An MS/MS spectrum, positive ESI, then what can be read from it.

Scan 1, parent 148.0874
m/z: 66.034 Int.: 25 C4H4N+ (loss of C4H6N2)
m/z: 67.029 Int.: 14 C3H3N2+ (loss of C5H7N)
m/z: 80.050 Int.: 4 C5H6N+ (loss of C3H4N2)
m/z: 105.070 Int.: 12
m/z: 107.061 Int.: 66 C6H7N2+ (loss of C2H3N)
m/z: 108.069 Int.: 4
m/z: 121.076 Int.: 3
m/z: 125.071 Int.: 5
m/z: 148.087 Int.: 100 C8H10N3+ (precursor)
Call: Composition C8H10N3+; not identified further. RT 9.6 min.

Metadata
Source: Mus musculus
Acquired on: Q Exactive
Dataset: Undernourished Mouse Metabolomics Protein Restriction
